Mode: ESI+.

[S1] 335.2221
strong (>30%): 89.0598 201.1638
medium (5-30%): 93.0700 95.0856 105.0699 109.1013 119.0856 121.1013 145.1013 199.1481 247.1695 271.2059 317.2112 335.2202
Ion formula C20H31O4+; adduct and structure open. Estimated probability 1.00. Observed at 572 s.
Peak assignments: 93.0700 C7H9+; 95.0856 C7H11+; 105.0699 C8H9+; 109.1013 C8H13+; 119.0856 C9H11+; 121.1013 C9H13+; 145.1013 C11H13+ loss of C9H18O4; 199.1481 C15H19+ loss of C5H12O4; 201.1638 C15H21+ loss of C5H10O4; 247.1695 C16H23O2+ loss of C4H8O2; 271.2059 C19H27O+ loss of CH2O2 + H2O; 317.2112 C20H29O3+ loss of H2O; 335.2202 C20H31O4+ precursor

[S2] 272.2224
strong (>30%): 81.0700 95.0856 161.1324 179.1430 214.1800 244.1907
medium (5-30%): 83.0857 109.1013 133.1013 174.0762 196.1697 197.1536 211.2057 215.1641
Ion formula C15H30NO3+; adduct and structure open. Estimated probability 0.99. Observed at 539 s.
Peak assignments: 81.0700 C6H9+ loss of C9H21NO3; 83.0857 C6H11+ loss of C9H19NO3; 95.0856 C7H11+ loss of C8H19NO3; 109.1013 C8H13+ loss of C7H17NO3; 133.1013 C10H13+ loss of C5H17NO3; 161.1324 C12H17+ loss of C3H13NO3; 179.1430 C12H19O+ loss of C3H11NO2; 196.1697 C12H22NO+ loss of C3H8O2; 197.1536 C12H21O2+ loss of C3H9NO; 211.2057 C14H27O+ loss of CH3NO2; 214.1800 C12H24NO2+ loss of C3H6O; 215.1641 C12H23O3+ loss of C3H7N; 244.1907 C13H26NO3+ loss of C2H4

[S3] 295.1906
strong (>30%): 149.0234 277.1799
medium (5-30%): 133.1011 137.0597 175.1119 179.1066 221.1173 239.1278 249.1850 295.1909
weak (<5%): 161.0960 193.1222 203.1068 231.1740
Ion formula C17H27O4+; adduct and structure open. Estimated probability 1.00. Observed at 552 s.
Peak assignments: 133.1011 C10H13+ loss of C7H14O4; 137.0597 C8H9O2+ loss of C9H18O2; 149.0234 C8H5O3+ loss of C9H22O; 161.0960 C11H13O+ loss of C6H14O3; 175.1119 C12H15O+ loss of C5H12O3; 179.1066 C11H15O2+ loss of C6H12O2; 193.1222 C12H17O2+ loss of C5H10O2; 221.1173 C13H17O3+ loss of C4H10O; 239.1278 C13H19O4+ loss of C4H8; 249.1850 C16H25O2+ loss of CH2O2; 277.1799 C17H25O3+ loss of H2O; 295.1909 C17H27O4+ precursor

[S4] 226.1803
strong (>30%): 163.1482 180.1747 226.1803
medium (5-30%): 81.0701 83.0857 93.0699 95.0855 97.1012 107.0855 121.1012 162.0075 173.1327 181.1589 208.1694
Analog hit: Brassylic acid | O=C(O)CCCCCCCCCCCC(=O)O | [M+H-H2O]+ | delta -0.9840 | +HN -O. Ion formula C13H24NO2+. The scaffold is a hypothesis. Observed at 546 s.
Peak assignments: 81.0701 C6H9+ loss of C7H15NO2; 83.0857 C6H11+ loss of C7H13NO2; 93.0699 C7H9+ loss of C6H15NO2; 95.0855 C7H11+ loss of C6H13NO2; 97.1012 C7H13+ loss of C6H11NO2; 107.0855 C8H11+ loss of C5H13NO2; 121.1012 C9H13+ loss of C4H11NO2; 163.1482 C12H19+ loss of CH5NO2; 173.1327 C13H17+ loss of 2 H2O + NH3; 180.1747 C12H22N+ loss of CH2O2; 181.1589 C12H21O+ loss of CH3NO; 208.1694 C13H22NO+ loss of H2O; 226.1803 C13H24NO2+ precursor

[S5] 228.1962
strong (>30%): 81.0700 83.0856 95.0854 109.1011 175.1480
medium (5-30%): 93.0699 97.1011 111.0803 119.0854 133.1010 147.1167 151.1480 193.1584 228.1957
Ion formula C13H26NO2+; adduct and structure open. Likely class: Fatty Acyls. Estimated probability 1.00. Observed at 561 s.
Peak assignments: 81.0700 C6H9+ loss of C7H17NO2; 83.0856 C6H11+ loss of C7H15NO2; 93.0699 C7H9+ loss of C6H17NO2; 95.0854 C7H11+ loss of C6H15NO2; 97.1011 C7H13+ loss of C6H13NO2; 109.1011 C8H13+ loss of C5H13NO2; 111.0803 C7H11O+ loss of C6H15NO; 119.0854 C9H11+ loss of C4H15NO2; 133.1010 C10H13+ loss of C3H13NO2; 147.1167 C11H15+ loss of C2H11NO2; 151.1480 C11H19+ loss of C2H7NO2; 175.1480 C13H19+ loss of 2 H2O + NH3; 193.1584 C13H21O+ loss of H2O + NH3; 228.1957 C13H26NO2+ precursor

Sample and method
MS platform: Q Exactive
Study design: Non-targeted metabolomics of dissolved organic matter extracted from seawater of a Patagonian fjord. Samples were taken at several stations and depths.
Run type: blank
Study: DOM - Patagonia Fjord
Keywords: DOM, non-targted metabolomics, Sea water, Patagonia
